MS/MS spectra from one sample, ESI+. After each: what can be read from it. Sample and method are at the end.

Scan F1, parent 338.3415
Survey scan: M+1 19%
strong (>30%): 338.342 [precursor]
medium (5-30%): 55.054 [C4H7+] 57.070 [C4H9+] 69.070 [C5H9+] 71.085 [C5H11+] 81.070 [C6H9+] 83.086 [C6H11+] 95.086 [C7H11+] 97.101 [C7H13+] 111.116 [C8H15+] 114.091 [C6H12NO+] 135.117 [C10H15+] 303.305 [C22H39+] 321.314
Assignment: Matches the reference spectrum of FA 22:1 amide: C22H43NO, ion [M+H]+. The chain is known only by its carbons and double bonds. Eluted at 24.1 min. CE 30.

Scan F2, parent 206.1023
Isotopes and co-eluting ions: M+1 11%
strong (>30%): 73.028 [C3H5O2+] 160.097 [C7H14NO3+] 206.102 [precursor]
medium (5-30%): 88.076 [C4H10NO+] 103.121 114.092 [C6H12NO+] 116.053 118.949 182.954
Assignment: Ion C8H16NO5+, likely [M+H]+ of C8H15NO5; structure open. Eluted at 23.9 min. CE 30.
Candidates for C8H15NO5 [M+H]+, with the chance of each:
- O=COCCN(CCO)CCOC=O (in silico): 12%
- something else: 88%

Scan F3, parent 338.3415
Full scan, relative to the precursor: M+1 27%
strong (>30%): 338.342 [precursor]
medium (5-30%): 57.070 [C4H9+] 67.055 69.070 [C5H9+] 71.086 [C5H11+] 81.070 [C6H9+] 83.086 [C6H11+] 95.086 [C7H11+] 97.101 [C7H13+] 107.085 [C8H11+] 109.101 [C8H13+] 135.117 [C10H15+] 303.304 [C22H39+] 321.316 [C22H41O+]
Assignment: Lipid FA 22:1 amide (C22H43NO, [M+H]+), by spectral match. Double-bond position and branching are not determined. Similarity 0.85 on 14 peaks. Eluted at 24.3 min. CE 30.

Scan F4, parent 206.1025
strong (>30%): 73.028 [C3H5O2+] 160.097 [C7H14NO3+] 206.102 [precursor]
medium (5-30%): 88.076 [C4H10NO+] 114.091 [C6H12NO+] 118.950 158.911 165.895
Assignment: Ion C8H16NO5+, likely [M+H]+ of C8H15NO5; structure open. Class: Carboxylic acids and derivatives. Eluted at 23.9 min. CE 30.
Candidates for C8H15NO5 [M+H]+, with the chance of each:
- O=COCCN(CCO)CCOC=O (in silico): 12%
- something else: 88%

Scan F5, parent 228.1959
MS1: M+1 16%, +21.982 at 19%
strong (>30%): 67.054 [C5H7+] 81.071 [C6H9+] 83.086 [C6H11+] 95.086 [C7H11+] 109.101 [C8H13+] 175.148 [C13H19+] 193.159 [C13H21O+] 211.170 [C13H23O2+] 228.197 [precursor]
medium (5-30%): 55.055 [C4H7+] 69.070 [C5H9+] 93.070 [C7H9+] 97.102 [C7H13+] 151.148 [C11H19+]
Assignment: Ion formula C13H26NO2+; adduct and structure open. Eluted at 23.9 min. CE 30.

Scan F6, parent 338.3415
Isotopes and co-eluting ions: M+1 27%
strong (>30%): 338.342 [precursor]
medium (5-30%): 57.070 [C4H9+] 69.070 [C5H9+] 71.086 [C5H11+] 81.070 [C6H9+] 83.086 [C6H11+] 95.086 [C7H11+] 97.102 [C7H13+] 109.101 [C8H13+] 111.117 [C8H15+] 135.117 [C10H15+] 149.133 [C11H17+] 303.305 [C22H39+] 321.315 [C22H41O+]
Assignment: Level 3: C22H43NO | [M+H]+ | FA 22:1 amide or isomer. The chain is known only by its carbons and double bonds. Eluted at 24.3 min. CE 30.

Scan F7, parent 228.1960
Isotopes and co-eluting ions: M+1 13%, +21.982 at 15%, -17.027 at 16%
strong (>30%): 67.054 [C5H7+] 81.071 [C6H9+] 83.086 [C6H11+] 95.086 [C7H11+] 97.101 [C7H13+] 109.101 [C8H13+] 175.148 [C13H19+] 193.160 [C13H21O+] 228.195 [precursor]
medium (5-30%): 57.070 [C4H9+] 69.070 [C5H9+] 119.086 [C9H11+] 133.101 [C10H13+] 163.940
Assignment: Ion formula C13H26NO2+; adduct and structure open. Eluted at 24.2 min. CE 30.

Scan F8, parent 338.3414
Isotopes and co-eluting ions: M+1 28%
strong (>30%): 338.341 [precursor]
medium (5-30%): 55.054 [C4H7+] 57.070 [C4H9+] 69.070 [C5H9+] 71.086 [C5H11+] 81.070 [C6H9+] 83.086 [C6H11+] 97.101 [C7H13+] 107.967 114.091 [C6H12NO+] 197.951 303.305 [C22H39+] 321.315 [C22H41O+] 322.956
Assignment: Ion formula C22H44NO+; adduct and structure open. Eluted at 24.4 min. CE 30.

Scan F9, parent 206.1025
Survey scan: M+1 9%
strong (>30%): 73.028 [C3H5O2+] 160.097 [C7H14NO3+] 206.102 [precursor]
medium (5-30%): 88.076 [C4H10NO+] 114.091 [C6H12NO+] 116.053 118.002 118.950
Assignment: Ion C8H16NO5+, likely [M+H]+ of C8H15NO5; structure open. Eluted at 24.1 min. CE 30.
Candidates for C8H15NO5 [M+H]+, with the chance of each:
- O=COCCN(CCO)CCOC=O (in silico): 12%
- something else: 88%

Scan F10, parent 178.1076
strong (>30%): 73.028 [C3H5O2+] 88.022 132.102 [C6H14NO2+] 178.108 [precursor]
medium (5-30%): 58.065 [C3H8N+] 70.066 [C4H8N+] 88.076 [C4H10NO+] 107.076 119.049
Assignment: Ion formula C7H16NO4+; adduct and structure open. Eluted at 24.1 min. CE 30.
Candidates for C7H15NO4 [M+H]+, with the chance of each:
- 2-[bis(2-hydroxyethyl)amino]ethyl formate, O=COCCN(CCO)CCO: 31%
- something else: 69%

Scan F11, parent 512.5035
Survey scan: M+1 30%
strong (>30%): 256.263 [C16H34NO+] 283.263 [C18H35O2+] 512.504 [precursor]
medium (5-30%): 88.076 [C4H10NO+] 102.091 [C5H12NO+] 107.967 458.716
Assignment: Ion formula C32H66NO3+; adduct and structure open. Eluted at 24.0 min. CE 30.

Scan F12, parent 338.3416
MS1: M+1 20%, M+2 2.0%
strong (>30%): 338.342 [precursor]
medium (5-30%): 57.070 [C4H9+] 69.070 [C5H9+] 71.086 [C5H11+] 81.070 [C6H9+] 83.086 [C6H11+] 95.086 [C7H11+] 97.101 [C7H13+] 109.101 [C8H13+] 111.117 [C8H15+] 121.101 [C9H13+] 149.133 [C11H17+] 303.304 [C22H39+] 321.315 [C22H41O+]
Assignment: C22H43NO, seen as [M+H]+: FA 22:1 amide. The chain is known only by its carbons and double bonds. Eluted at 24.0 min. CE 30.

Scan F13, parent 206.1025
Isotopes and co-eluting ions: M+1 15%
strong (>30%): 73.028 [C3H5O2+] 160.097 [C7H14NO3+] 206.102 [precursor]
medium (5-30%): 88.076 [C4H10NO+] 143.884 160.110 173.193
Assignment: Ion C8H16NO5+, likely [M+H]+ of C8H15NO5; structure open. Eluted at 24.3 min. CE 30.
Candidates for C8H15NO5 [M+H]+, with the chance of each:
- O=COCCN(CCO)CCOC=O (in silico): 12%
- something else: 88%

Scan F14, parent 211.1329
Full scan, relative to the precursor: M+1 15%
strong (>30%): 123.080 [C8H11O+] 153.091 [C9H13O2+] 211.133 [precursor]
medium (5-30%): 51.064 97.135 153.999
Assignment: Ion formula C12H19O3+; adduct and structure open. Eluted at 24.2 min. CE 30.

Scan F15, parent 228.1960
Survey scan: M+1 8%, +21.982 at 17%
strong (>30%): 67.054 [C5H7+] 81.071 [C6H9+] 83.086 [C6H11+] 95.086 [C7H11+] 109.101 [C8H13+] 175.148 [C13H19+] 193.159 [C13H21O+] 228.197 [precursor]
medium (5-30%): 69.070 [C5H9+] 93.070 [C7H9+] 97.102 [C7H13+] 137.096 151.149 [C11H19+] 211.170 [C13H23O2+]
Assignment: Ion formula C13H26NO2+; adduct and structure open. Eluted at 24.1 min. CE 30.

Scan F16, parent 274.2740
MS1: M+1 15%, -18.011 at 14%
strong (>30%): 274.274 [precursor]
weak (<5%): 106.086 [C4H12NO2+] 141.180 172.207 [C11H26N+] 204.912 256.264 [C16H34NO+]
Assignment: Ion formula C16H36NO2+; adduct and structure open. Eluted at 24.0 min. CE 30.
Candidates, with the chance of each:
- Palmitic acid, CCCCCCCCCCCCCCCC(=O)O as [M+NH4]+: 30%
- Lauryldiethanolamine, CCCCCCCCCCCCN(CCO)CCO as [M+H]+: 7%
- something else: 63%

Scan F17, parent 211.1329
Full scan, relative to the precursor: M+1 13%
strong (>30%): 123.081 [C8H11O+] 153.092 [C9H13O2+] 211.133 [precursor]
medium (5-30%): 50.055 151.112 [C10H15O+] 193.123 [C12H17O2+]
Assignment: Ion formula C12H19O3+; adduct and structure open. Eluted at 24.2 min. CE 30.

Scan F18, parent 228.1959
strong (>30%): 81.071 [C6H9+] 83.086 [C6H11+] 95.086 [C7H11+] 97.102 [C7H13+] 109.101 [C8H13+] 175.148 [C13H19+] 193.160 [C13H21O+] 211.170 [C13H23O2+]
medium (5-30%): 60.022 67.054 [C5H7+] 163.941 212.938 228.195 [precursor]
Assignment: Ion formula C13H26NO2+; adduct and structure open. Eluted at 24.4 min. CE 30.

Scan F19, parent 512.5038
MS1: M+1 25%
strong (>30%): 256.263 [C16H34NO+] 283.263 [C18H35O2+] 512.503 [precursor]
medium (5-30%): 88.076 [C4H10NO+] 107.967
weak (<5%): 56.943 111.859
Assignment: Ion formula C32H66NO3+; adduct and structure open. Eluted at 23.9 min. CE 30.

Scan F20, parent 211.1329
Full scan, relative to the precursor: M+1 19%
strong (>30%): 123.080 [C8H11O+] 153.091 [C9H13O2+] 211.133 [precursor]
medium (5-30%): 81.070 [C6H9+] 95.086 [C7H11+] 109.101 [C8H13+] 111.044 [C6H7O2+] 151.112 [C10H15O+] 165.129 [C11H17O+] 193.123 [C12H17O2+]
Assignment: Ion formula C12H19O3+; adduct and structure open. Eluted at 24.0 min. CE 30.

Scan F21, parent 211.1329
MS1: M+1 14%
strong (>30%): 123.081 [C8H11O+] 153.091 [C9H13O2+] 211.133 [precursor]
medium (5-30%): 109.101 [C8H13+] 111.044 [C6H7O2+] 125.096 [C8H13O+] 151.111
weak (<5%): 87.903 111.081 [C7H11O+]
Assignment: Ion formula C12H19O3+; adduct and structure open. Eluted at 23.9 min. CE 30.

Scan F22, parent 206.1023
strong (>30%): 73.028 [C3H5O2+] 160.097 [C7H14NO3+] 206.103 [precursor]
medium (5-30%): 88.076 [C4H10NO+] 114.091 [C6H12NO+] 116.053 116.087 118.949 175.957 182.953
Assignment: Ion C8H16NO5+, likely [M+H]+ of C8H15NO5; structure open. Eluted at 24.4 min. CE 30.
Candidates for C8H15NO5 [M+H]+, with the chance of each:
- O=COCCN(CCO)CCOC=O (in silico): 12%
- something else: 88%

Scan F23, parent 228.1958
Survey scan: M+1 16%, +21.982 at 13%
strong (>30%): 67.054 [C5H7+] 81.070 [C6H9+] 83.086 [C6H11+] 95.086 [C7H11+] 97.102 [C7H13+] 109.101 [C8H13+] 175.148 [C13H19+] 193.159 [C13H21O+] 228.196 [precursor]
medium (5-30%): 55.055 [C4H7+] 57.070 [C4H9+] 133.101 [C10H13+] 147.117 [C11H15+] 211.170 [C13H23O2+]
Assignment: Ion formula C13H26NO2+; adduct and structure open. Eluted at 24.0 min. CE 30.

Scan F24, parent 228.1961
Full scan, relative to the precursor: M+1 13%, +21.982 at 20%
strong (>30%): 81.070 [C6H9+] 83.086 [C6H11+] 95.086 [C7H11+] 97.101 [C7H13+] 109.101 [C8H13+] 175.149 [C13H19+] 193.159 [C13H21O+]
medium (5-30%): 55.055 [C4H7+] 60.044 [C2H6NO+] 69.070 [C5H9+] 97.065 [C6H9O+] 111.081 [C7H11O+] 211.170 [C13H23O2+] 228.196 [precursor]
Assignment: Ion formula C13H26NO2+; adduct and structure open. Eluted at 24.1 min. CE 30.

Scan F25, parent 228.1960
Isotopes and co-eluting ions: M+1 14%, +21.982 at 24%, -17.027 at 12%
strong (>30%): 67.054 [C5H7+] 81.070 [C6H9+] 83.086 [C6H11+] 95.086 [C7H11+] 109.101 [C8H13+] 175.148 [C13H19+] 193.159 [C13H21O+] 211.169 [C13H23O2+] 228.196 [precursor]
medium (5-30%): 55.055 [C4H7+] 69.070 [C5H9+] 97.101 [C7H13+] 119.085 [C9H11+] 123.116 [C9H15+]
Assignment: Ion formula C13H26NO2+; adduct and structure open. Eluted at 23.9 min. CE 30.

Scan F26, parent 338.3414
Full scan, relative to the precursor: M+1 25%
strong (>30%): 338.342 [precursor]
medium (5-30%): 57.070 [C4H9+] 69.070 [C5H9+] 71.086 [C5H11+] 81.070 [C6H9+] 83.086 [C6H11+] 95.086 [C7H11+] 97.101 [C7H13+] 114.091 [C6H12NO+] 121.101 [C9H13+] 135.117 [C10H15+] 149.133 [C11H17+] 303.304 [C22H39+] 321.315 [C22H41O+]
Assignment: FA 22:1 amide, C22H43NO, [M+H]+ (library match). Double-bond position and branching are not determined. Eluted at 24.2 min. CE 30.

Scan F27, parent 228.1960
strong (>30%): 81.070 [C6H9+] 83.086 [C6H11+] 95.086 [C7H11+] 97.102 [C7H13+] 109.101 [C8H13+] 163.941 175.148 [C13H19+] 193.159 [C13H21O+] 228.196 [precursor]
medium (5-30%): 55.055 [C4H7+] 67.054 [C5H7+] 211.169 [C13H23O2+] 212.006
Assignment: Ion formula C13H26NO2+; adduct and structure open. Eluted at 24.3 min. CE 30.

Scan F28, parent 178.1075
strong (>30%): 73.028 [C3H5O2+] 88.022 119.049 132.102 [C6H14NO2+] 178.107 [precursor]
medium (5-30%): 88.076 [C4H10NO+] 155.975 160.097 [C7H14NO3+]
Assignment: Ion formula C7H16NO4+; adduct and structure open. Class: Carboxylic acids and derivatives. Eluted at 24.3 min. CE 30.
Candidates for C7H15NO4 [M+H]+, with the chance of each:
- 2-[bis(2-hydroxyethyl)amino]ethyl formate, O=COCCN(CCO)CCO: 31%
- something else: 69%

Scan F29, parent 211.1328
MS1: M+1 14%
strong (>30%): 123.080 [C8H11O+] 153.091 [C9H13O2+] 211.133 [precursor]
medium (5-30%): 71.049 [C4H7O+] 95.086 [C7H11+] 111.044 [C6H7O2+] 141.090 [C8H13O2+] 151.112 [C10H15O+] 165.127 [C11H17O+] 193.122 [C12H17O2+]
weak (<5%): 117.915
Assignment: Ion formula C12H19O3+; adduct and structure open. Eluted at 23.9 min. CE 30.

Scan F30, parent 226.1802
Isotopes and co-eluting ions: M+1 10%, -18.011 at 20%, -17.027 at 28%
strong (>30%): 67.054 [C5H7+] 69.069 [C5H9+] 81.070 [C6H9+] 95.085 [C7H11+] 107.085 [C8H11+] 131.086 [C10H11+] 163.148 [C12H19+] 173.132 [C13H17+] 202.895 209.154 [C13H21O2+] 220.905 226.180 [precursor]
medium (5-30%): 164.871
Assignment: Ion formula C13H24NO2+; adduct and structure open. Eluted at 23.9 min. CE 30.

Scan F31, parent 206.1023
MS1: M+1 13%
strong (>30%): 73.028 [C3H5O2+] 160.097 [C7H14NO3+] 206.102 [precursor]
medium (5-30%): 88.076 [C4H10NO+] 110.090 118.950 134.081 [C5H12NO3+] 197.211
Assignment: Ion C8H16NO5+, likely [M+H]+ of C8H15NO5; structure open. Eluted at 24.2 min. CE 30.
Candidates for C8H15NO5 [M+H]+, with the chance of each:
- O=COCCN(CCO)CCOC=O (in silico): 12%
- something else: 88%

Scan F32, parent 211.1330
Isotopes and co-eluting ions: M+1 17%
strong (>30%): 123.081 [C8H11O+] 153.091 [C9H13O2+] 211.133 [precursor]
medium (5-30%): 52.982
Assignment: Ion formula C12H19O3+; adduct and structure open. Eluted at 24.4 min. CE 30.

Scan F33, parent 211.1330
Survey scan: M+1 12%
strong (>30%): 123.081 [C8H11O+] 153.091 [C9H13O2+] 211.133 [precursor]
medium (5-30%): 111.044 [C6H7O2+]
Assignment: Ion formula C12H19O3+; adduct and structure open. Eluted at 24.3 min. CE 30.

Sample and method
Mass spectrometer: Thermo Q Exactive Orbitrap
Preparation in this study: Intestinal contents lysed in acetonitrile/methanol/ammonium bicarbonate, proteins precipitated with methanol, dried and reconstituted; RPLC positive mode on Hypersil Gold C18, Q Exactive HF Orbitrap, 30 min gradient.
Run type: pooled QC
Run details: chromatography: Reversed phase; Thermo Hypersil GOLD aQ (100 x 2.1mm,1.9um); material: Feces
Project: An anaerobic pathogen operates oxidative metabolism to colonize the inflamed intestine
